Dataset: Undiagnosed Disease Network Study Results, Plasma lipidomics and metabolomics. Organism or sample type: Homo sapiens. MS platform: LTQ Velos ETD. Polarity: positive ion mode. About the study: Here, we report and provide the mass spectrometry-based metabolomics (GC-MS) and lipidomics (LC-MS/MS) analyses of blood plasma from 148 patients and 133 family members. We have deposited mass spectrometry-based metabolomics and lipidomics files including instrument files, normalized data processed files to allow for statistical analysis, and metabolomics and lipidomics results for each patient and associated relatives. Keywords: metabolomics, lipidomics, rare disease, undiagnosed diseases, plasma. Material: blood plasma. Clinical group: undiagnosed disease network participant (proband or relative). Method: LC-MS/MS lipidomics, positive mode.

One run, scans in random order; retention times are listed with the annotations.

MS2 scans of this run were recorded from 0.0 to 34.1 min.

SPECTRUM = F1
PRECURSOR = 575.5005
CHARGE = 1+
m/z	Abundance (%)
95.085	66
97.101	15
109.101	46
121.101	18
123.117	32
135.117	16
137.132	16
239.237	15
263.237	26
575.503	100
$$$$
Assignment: Ion formula C37H67O4+; adduct and structure open. Confidence 0.99. Retention 27.1 min.
Assigned peaks: m/z 575.503 precursor; m/z 263.237 C18H31O+; m/z 239.237 C16H31O+; m/z 137.132 C10H17+; m/z 135.117 C10H15+; m/z 123.117 C9H15+; m/z 121.101 C9H13+; m/z 109.101 C8H13+; m/z 97.101 C7H13+; m/z 95.085 C7H11+

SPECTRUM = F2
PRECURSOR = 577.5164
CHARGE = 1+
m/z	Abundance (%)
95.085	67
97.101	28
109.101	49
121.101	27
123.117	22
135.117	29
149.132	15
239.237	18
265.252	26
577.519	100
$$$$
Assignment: Ion formula C37H69O4+; adduct and structure open. Confidence 1.00. Retention 27.9 min.
Assigned peaks: m/z 577.519 precursor; m/z 265.252 C18H33O+; m/z 239.237 C16H31O+; m/z 149.132 C11H17+; m/z 135.117 C10H15+; m/z 123.117 C9H15+; m/z 121.101 C9H13+; m/z 109.101 C8H13+; m/z 97.101 C7H13+; m/z 95.085 C7H11+

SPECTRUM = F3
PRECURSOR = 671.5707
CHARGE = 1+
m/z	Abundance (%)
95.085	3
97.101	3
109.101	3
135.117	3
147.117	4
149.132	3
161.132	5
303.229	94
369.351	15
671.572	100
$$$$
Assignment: C45H76O2, [M+Na]+: CE 18:2 or an isomer (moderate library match). The chain is known only by its carbons and double bonds. Retention 29.5 min.
Assigned peaks: m/z 671.572 precursor; m/z 369.351 C27H45+; m/z 303.229 C18H32NaO2+; m/z 161.132 C12H17+

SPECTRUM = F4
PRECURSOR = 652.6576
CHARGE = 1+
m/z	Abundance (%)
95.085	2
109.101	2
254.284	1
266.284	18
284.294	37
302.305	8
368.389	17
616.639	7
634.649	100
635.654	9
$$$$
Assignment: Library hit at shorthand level: Cer 42:0;O2 | C42H85NO3 | [M+H]+. Only the total of carbons and double bonds is known. Retention 25.3 min.
Assigned peaks: m/z 634.649 C42H84NO2+ (loss of H2O); m/z 616.639 C42H82NO+ (loss of 2 H2O); m/z 368.389 C24H50NO+; m/z 302.305 C18H40NO2+; m/z 284.294 C18H38NO+; m/z 266.284 C18H36N+; m/z 254.284 C17H36N+; m/z 109.101 C8H13+; m/z 95.085 C7H11+

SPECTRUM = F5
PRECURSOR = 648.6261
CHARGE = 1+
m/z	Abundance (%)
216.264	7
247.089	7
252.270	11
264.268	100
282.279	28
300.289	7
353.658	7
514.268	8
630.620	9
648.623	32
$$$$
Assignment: Fragments are those of a ceramide. Mass fits Cer 18:1;O2/24:1, C42H81NO3, as [M+H]+. Double-bond positions are not determined. Retention 24.2 min.
Assigned peaks: m/z 648.623 precursor; m/z 630.620 C42H80NO2+ (loss of H2O); m/z 300.289 C18H38NO2+; m/z 282.279 C18H36NO+; m/z 264.268 C18H34N+; m/z 252.270 C17H34N+

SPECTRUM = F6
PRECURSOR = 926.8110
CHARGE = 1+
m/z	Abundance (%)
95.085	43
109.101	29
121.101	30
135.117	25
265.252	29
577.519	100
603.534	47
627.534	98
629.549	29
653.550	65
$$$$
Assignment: Level 3: TG 56:5 | C59H104O6 | [M+NH4]+. Retention 27.6 min.
Assigned peaks: m/z 653.550 C43H73O4+; m/z 629.549 C41H73O4+; m/z 627.534 C41H71O4+; m/z 603.534 C39H71O4+; m/z 577.519 C37H69O4+; m/z 265.252 C18H33O+; m/z 135.117 C10H15+; m/z 121.101 C9H13+; m/z 109.101 C8H13+; m/z 95.085 C7H11+

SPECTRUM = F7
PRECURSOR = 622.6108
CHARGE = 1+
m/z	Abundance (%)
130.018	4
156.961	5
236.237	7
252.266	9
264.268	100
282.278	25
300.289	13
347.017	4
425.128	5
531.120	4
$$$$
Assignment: Fragments are those of a ceramide. Mass fits Cer 18:1;O2/22:0, C40H79NO3, as [M+H]+. Double-bond positions are not determined. Retention 24.3 min.
Assigned peaks: m/z 300.289 C18H38NO2+; m/z 282.278 C18H36NO+; m/z 264.268 C18H34N+; m/z 236.237 C16H30N+

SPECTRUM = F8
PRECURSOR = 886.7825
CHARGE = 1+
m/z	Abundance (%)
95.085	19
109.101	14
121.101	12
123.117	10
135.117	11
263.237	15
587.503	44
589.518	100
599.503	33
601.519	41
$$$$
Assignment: Level 3: TG 53:4 | C56H100O6 | [M+NH4]+. Retention 27.3 min.
Assigned peaks: m/z 601.519 C39H69O4+; m/z 599.503 C39H67O4+; m/z 589.518 C38H69O4+; m/z 587.503 C38H67O4+; m/z 263.237 C18H31O+; m/z 135.117 C10H15+; m/z 123.117 C9H15+; m/z 121.101 C9H13+; m/z 109.101 C8H13+; m/z 95.085 C7H11+

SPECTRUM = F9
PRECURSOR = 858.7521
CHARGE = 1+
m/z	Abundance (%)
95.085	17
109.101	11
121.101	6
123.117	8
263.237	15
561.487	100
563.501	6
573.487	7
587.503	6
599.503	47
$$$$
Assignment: Level 3: TG 51:4 | C54H96O6 | [M+NH4]+. Only the total of carbons and double bonds is known. Retention 26.8 min.
Assigned peaks: m/z 599.503 C39H67O4+; m/z 587.503 C38H67O4+; m/z 573.487 C37H65O4+; m/z 563.501 C36H67O4+; m/z 561.487 C36H65O4+; m/z 263.237 C18H31O+; m/z 123.117 C9H15+; m/z 121.101 C9H13+; m/z 109.101 C8H13+; m/z 95.085 C7H11+

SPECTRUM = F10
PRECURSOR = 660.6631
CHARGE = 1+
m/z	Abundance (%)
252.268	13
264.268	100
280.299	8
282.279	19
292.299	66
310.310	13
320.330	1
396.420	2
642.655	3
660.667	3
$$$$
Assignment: Lipid: Cer 44:1;O2 (C44H87NO3, [M+H-H2O]+). Retention 25.9 min.
Assigned peaks: m/z 660.667 precursor; m/z 310.310 C20H40NO+; m/z 292.299 C20H38N+; m/z 282.279 C18H36NO+; m/z 280.299 C19H38N+; m/z 264.268 C18H34N+; m/z 252.268 C17H34N+

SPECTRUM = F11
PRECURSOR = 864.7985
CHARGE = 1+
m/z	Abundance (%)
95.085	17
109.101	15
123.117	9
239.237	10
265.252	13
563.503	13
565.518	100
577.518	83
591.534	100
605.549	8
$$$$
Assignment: [M+NH4]+ of TG 51:1, C54H102O6 (rule-based lipid annotation). Only the total of carbons and double bonds is known. Retention 28.1 min.
Assigned peaks: m/z 605.549 C39H73O4+; m/z 591.534 C38H71O4+; m/z 577.518 C37H69O4+; m/z 565.518 C36H69O4+; m/z 563.503 C36H67O4+; m/z 265.252 C18H33O+; m/z 239.237 C16H31O+; m/z 123.117 C9H15+; m/z 109.101 C8H13+; m/z 95.085 C7H11+

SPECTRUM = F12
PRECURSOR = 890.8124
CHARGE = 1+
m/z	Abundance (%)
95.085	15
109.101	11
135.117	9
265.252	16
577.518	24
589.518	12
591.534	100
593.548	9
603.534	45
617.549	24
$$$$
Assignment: triacylglycerol; TG 53:2; C56H104O6; [M+NH4]+. Retention 28.2 min.
Assigned peaks: m/z 617.549 C40H73O4+; m/z 603.534 C39H71O4+; m/z 593.548 C38H73O4+; m/z 591.534 C38H71O4+; m/z 589.518 C38H69O4+; m/z 577.518 C37H69O4+; m/z 265.252 C18H33O+; m/z 135.117 C10H15+; m/z 109.101 C8H13+; m/z 95.085 C7H11+

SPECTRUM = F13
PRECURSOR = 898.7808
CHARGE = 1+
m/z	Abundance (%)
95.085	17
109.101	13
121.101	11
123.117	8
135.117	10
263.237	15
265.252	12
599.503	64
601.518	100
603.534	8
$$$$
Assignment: [M+NH4]+ of TG 54:5, C57H100O6 (rule-based lipid annotation). Retention 27.1 min.
Assigned peaks: m/z 603.534 C39H71O4+; m/z 601.518 C39H69O4+; m/z 599.503 C39H67O4+; m/z 265.252 C18H33O+; m/z 263.237 C18H31O+; m/z 135.117 C10H15+; m/z 123.117 C9H15+; m/z 121.101 C9H13+; m/z 109.101 C8H13+; m/z 95.085 C7H11+

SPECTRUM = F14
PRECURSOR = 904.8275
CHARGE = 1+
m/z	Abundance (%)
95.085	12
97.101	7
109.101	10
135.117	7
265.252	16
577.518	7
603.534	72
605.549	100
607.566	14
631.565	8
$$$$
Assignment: Level 3: TG 54:2 | C57H106O6 | [M+NH4]+. Retention 28.5 min.
Assigned peaks: m/z 631.565 C41H75O4+; m/z 607.566 C39H75O4+; m/z 605.549 C39H73O4+; m/z 603.534 C39H71O4+; m/z 577.518 C37H69O4+; m/z 265.252 C18H33O+; m/z 135.117 C10H15+; m/z 109.101 C8H13+; m/z 97.101 C7H13+; m/z 95.085 C7H11+

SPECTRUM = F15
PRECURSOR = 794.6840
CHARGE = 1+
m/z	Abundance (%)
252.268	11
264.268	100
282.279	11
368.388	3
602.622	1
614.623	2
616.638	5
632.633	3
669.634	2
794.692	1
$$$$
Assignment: Ion C48H92NO7+, likely [M+H-H2O]+ of C48H93NO8; structure open. Confidence 0.99. Retention 24.4 min.
Assigned peaks: m/z 794.692 precursor; m/z 616.638 C42H82NO+ (loss of C6H10O6); m/z 282.279 C18H36NO+; m/z 264.268 C18H34N+; m/z 252.268 C17H34N+

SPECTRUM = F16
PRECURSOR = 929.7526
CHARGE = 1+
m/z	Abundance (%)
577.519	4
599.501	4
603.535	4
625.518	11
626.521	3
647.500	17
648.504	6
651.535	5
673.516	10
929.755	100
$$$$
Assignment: Ion C59H102NaO6+, likely [M+Na]+ of C59H102O6; structure open. Likely class: Glycerolipids. Confidence 0.96. Retention 27.3 min.
Assigned peaks: m/z 929.755 precursor; m/z 673.516 C43H70NaO4+

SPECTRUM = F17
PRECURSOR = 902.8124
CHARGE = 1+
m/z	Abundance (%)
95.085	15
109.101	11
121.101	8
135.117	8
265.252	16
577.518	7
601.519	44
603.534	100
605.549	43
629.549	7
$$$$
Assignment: Lipid: TG 54:3 (C57H104O6, [M+NH4]+). Sum composition; the individual chains are not resolved. Retention 28.0 min.
Assigned peaks: m/z 629.549 C41H73O4+; m/z 605.549 C39H73O4+; m/z 603.534 C39H71O4+; m/z 601.519 C39H69O4+; m/z 577.518 C37H69O4+; m/z 265.252 C18H33O+; m/z 135.117 C10H15+; m/z 121.101 C9H13+; m/z 109.101 C8H13+; m/z 95.085 C7H11+

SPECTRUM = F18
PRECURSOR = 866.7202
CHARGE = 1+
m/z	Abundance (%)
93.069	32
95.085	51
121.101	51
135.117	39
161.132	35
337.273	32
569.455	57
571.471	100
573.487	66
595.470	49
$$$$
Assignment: [M+NH4]+ of TG 52:7, C55H92O6 (rule-based lipid annotation). Sum composition; the individual chains are not resolved. Retention 25.8 min.
Assigned peaks: m/z 595.470 C39H63O4+; m/z 573.487 C37H65O4+; m/z 571.471 C37H63O4+; m/z 569.455 C37H61O4+; m/z 337.273 C21H37O3+; m/z 161.132 C12H17+; m/z 135.117 C10H15+; m/z 121.101 C9H13+; m/z 95.085 C7H11+; m/z 93.069 C7H9+

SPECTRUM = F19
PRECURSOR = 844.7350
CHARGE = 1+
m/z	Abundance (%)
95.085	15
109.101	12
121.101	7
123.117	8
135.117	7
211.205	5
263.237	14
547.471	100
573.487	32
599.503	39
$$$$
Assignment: [M+NH4]+ of TG 50:4, C53H94O6 (rule-based lipid annotation). Retention 26.5 min.
Assigned peaks: m/z 599.503 C39H67O4+; m/z 573.487 C37H65O4+; m/z 547.471 C35H63O4+; m/z 263.237 C18H31O+; m/z 211.205 C14H27O+; m/z 135.117 C10H15+; m/z 123.117 C9H15+; m/z 121.101 C9H13+; m/z 109.101 C8H13+; m/z 95.085 C7H11+

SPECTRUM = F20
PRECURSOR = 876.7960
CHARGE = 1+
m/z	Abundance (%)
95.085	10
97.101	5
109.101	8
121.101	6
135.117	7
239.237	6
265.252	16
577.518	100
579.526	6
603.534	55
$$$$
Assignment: Level 3: TG 52:2 | C55H102O6 | [M+NH4]+. Only the total of carbons and double bonds is known. Retention 28.9 min.
Assigned peaks: m/z 603.534 C39H71O4+; m/z 577.518 C37H69O4+; m/z 265.252 C18H33O+; m/z 239.237 C16H31O+; m/z 135.117 C10H15+; m/z 121.101 C9H13+; m/z 109.101 C8H13+; m/z 97.101 C7H13+; m/z 95.085 C7H11+

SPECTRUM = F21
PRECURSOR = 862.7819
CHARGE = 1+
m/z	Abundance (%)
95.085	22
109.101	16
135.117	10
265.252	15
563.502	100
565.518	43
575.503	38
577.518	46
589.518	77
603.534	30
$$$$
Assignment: Lipid: TG 51:2 (C54H100O6, [M+NH4]+). Sum composition; the individual chains are not resolved. Retention 27.8 min.
Assigned peaks: m/z 603.534 C39H71O4+; m/z 589.518 C38H69O4+; m/z 577.518 C37H69O4+; m/z 575.503 C37H67O4+; m/z 565.518 C36H69O4+; m/z 563.502 C36H67O4+; m/z 265.252 C18H33O+; m/z 135.117 C10H15+; m/z 109.101 C8H13+; m/z 95.085 C7H11+

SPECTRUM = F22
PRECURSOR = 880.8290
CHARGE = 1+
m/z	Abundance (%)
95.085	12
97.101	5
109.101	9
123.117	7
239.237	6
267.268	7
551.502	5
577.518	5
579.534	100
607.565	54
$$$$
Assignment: Level 3: TG 52:0 | C55H106O6 | [M+NH4]+. Retention 28.8 min.
Assigned peaks: m/z 607.565 C39H75O4+; m/z 579.534 C37H71O4+; m/z 551.502 C35H67O4+; m/z 267.268 C18H35O+; m/z 239.237 C16H31O+; m/z 123.117 C9H15+; m/z 109.101 C8H13+; m/z 97.101 C7H13+; m/z 95.085 C7H11+

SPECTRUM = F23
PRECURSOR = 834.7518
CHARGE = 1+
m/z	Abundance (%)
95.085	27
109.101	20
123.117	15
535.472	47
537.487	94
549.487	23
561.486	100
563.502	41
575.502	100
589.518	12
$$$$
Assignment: Lipid: TG 49:2 (C52H96O6, [M+NH4]+). Sum composition; the individual chains are not resolved. Retention 27.2 min.
Assigned peaks: m/z 589.518 C38H69O4+; m/z 575.502 C37H67O4+; m/z 563.502 C36H67O4+; m/z 561.486 C36H65O4+; m/z 549.487 C35H65O4+; m/z 537.487 C34H65O4+; m/z 535.472 C34H63O4+; m/z 123.117 C9H15+; m/z 109.101 C8H13+; m/z 95.085 C7H11+

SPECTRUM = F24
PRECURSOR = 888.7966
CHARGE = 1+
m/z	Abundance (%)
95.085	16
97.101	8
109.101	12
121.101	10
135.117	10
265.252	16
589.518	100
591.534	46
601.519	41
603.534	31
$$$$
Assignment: Level 3: TG 53:3 | C56H102O6 | [M+NH4]+. Retention 27.7 min.
Assigned peaks: m/z 603.534 C39H71O4+; m/z 601.519 C39H69O4+; m/z 591.534 C38H71O4+; m/z 589.518 C38H69O4+; m/z 265.252 C18H33O+; m/z 135.117 C10H15+; m/z 121.101 C9H13+; m/z 109.101 C8H13+; m/z 97.101 C7H13+; m/z 95.085 C7H11+

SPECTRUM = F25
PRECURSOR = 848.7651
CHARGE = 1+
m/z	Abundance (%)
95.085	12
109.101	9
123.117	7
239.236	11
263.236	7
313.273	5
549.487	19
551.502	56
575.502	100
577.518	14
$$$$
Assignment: [M+NH4]+ of TG 50:2, C53H98O6 (rule-based lipid annotation). Sum composition; the individual chains are not resolved. Retention 27.5 min.
Assigned peaks: m/z 577.518 C37H69O4+; m/z 575.502 C37H67O4+; m/z 551.502 C35H67O4+; m/z 549.487 C35H65O4+; m/z 313.273 C19H37O3+; m/z 263.236 C18H31O+; m/z 239.236 C16H31O+; m/z 123.117 C9H15+; m/z 109.101 C8H13+; m/z 95.085 C7H11+

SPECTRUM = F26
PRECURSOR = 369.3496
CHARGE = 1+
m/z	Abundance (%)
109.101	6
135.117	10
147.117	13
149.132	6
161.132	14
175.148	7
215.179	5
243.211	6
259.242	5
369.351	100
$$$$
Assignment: Ion formula C27H45+; adduct and structure open. Confidence 1.00. Retention 29.3 min.
Assigned peaks: m/z 369.351 precursor; m/z 259.242 C19H31+ (loss of C8H14); m/z 243.211 C18H27+ (loss of C9H18); m/z 215.179 C16H23+ (loss of C11H22); m/z 175.148 C13H19+ (loss of C14H26); m/z 161.132 C12H17+; m/z 149.132 C11H17+; m/z 147.117 C11H15+; m/z 135.117 C10H15+; m/z 109.101 C8H13+

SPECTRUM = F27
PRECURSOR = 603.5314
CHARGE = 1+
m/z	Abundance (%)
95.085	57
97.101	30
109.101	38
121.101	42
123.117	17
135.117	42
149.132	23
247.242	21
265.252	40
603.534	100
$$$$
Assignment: Ion formula C39H71O4+; adduct and structure open. Likely class: Glycerolipids. Confidence 1.00. Retention 27.9 min.
Assigned peaks: m/z 603.534 precursor; m/z 265.252 C18H33O+; m/z 247.242 C18H31+; m/z 149.132 C11H17+; m/z 135.117 C10H15+; m/z 123.117 C9H15+; m/z 121.101 C9H13+; m/z 109.101 C8H13+; m/z 97.101 C7H13+; m/z 95.085 C7H11+

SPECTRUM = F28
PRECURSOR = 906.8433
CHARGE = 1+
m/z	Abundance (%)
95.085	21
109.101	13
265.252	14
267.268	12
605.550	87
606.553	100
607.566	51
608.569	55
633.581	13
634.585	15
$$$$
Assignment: Lipid: TG 54:1 (C57H108O6, [M+NH4]+). Retention 28.8 min.
Assigned peaks: m/z 633.581 C41H77O4+; m/z 607.566 C39H75O4+; m/z 605.550 C39H73O4+; m/z 267.268 C18H35O+; m/z 265.252 C18H33O+; m/z 109.101 C8H13+; m/z 95.085 C7H11+

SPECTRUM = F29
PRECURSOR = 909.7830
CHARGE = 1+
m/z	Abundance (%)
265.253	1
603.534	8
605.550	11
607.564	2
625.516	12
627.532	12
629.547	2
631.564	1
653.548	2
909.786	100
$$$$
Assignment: Ion C57H106NaO6+, likely [M+Na]+ of C57H106O6; structure open. Confidence 0.99. Retention 28.5 min.
Assigned peaks: m/z 909.786 precursor; m/z 653.548 C41H74NaO4+; m/z 625.516 C39H70NaO4+; m/z 265.253 C18H33O+

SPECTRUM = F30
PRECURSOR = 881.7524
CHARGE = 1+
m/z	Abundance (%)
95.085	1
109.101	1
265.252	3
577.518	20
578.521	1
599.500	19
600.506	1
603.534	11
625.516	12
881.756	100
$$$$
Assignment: Ion C55H102NaO6+, likely [M+Na]+ of C55H102O6; structure open. Confidence 0.94. Retention 27.9 min.
Assigned peaks: m/z 881.756 precursor; m/z 625.516 C39H70NaO4+; m/z 265.252 C18H33O+; m/z 109.101 C8H13+; m/z 95.085 C7H11+

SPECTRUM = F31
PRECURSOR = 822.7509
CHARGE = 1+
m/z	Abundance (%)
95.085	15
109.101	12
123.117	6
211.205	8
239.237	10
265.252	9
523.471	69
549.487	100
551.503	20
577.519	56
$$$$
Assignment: [M+NH4]+ of TG 48:1, C51H96O6 (rule-based lipid annotation). Only the total of carbons and double bonds is known. Retention 27.4 min.
Assigned peaks: m/z 577.519 C37H69O4+; m/z 551.503 C35H67O4+; m/z 549.487 C35H65O4+; m/z 523.471 C33H63O4+; m/z 265.252 C18H33O+; m/z 239.237 C16H31O+; m/z 211.205 C14H27O+; m/z 123.117 C9H15+; m/z 109.101 C8H13+; m/z 95.085 C7H11+
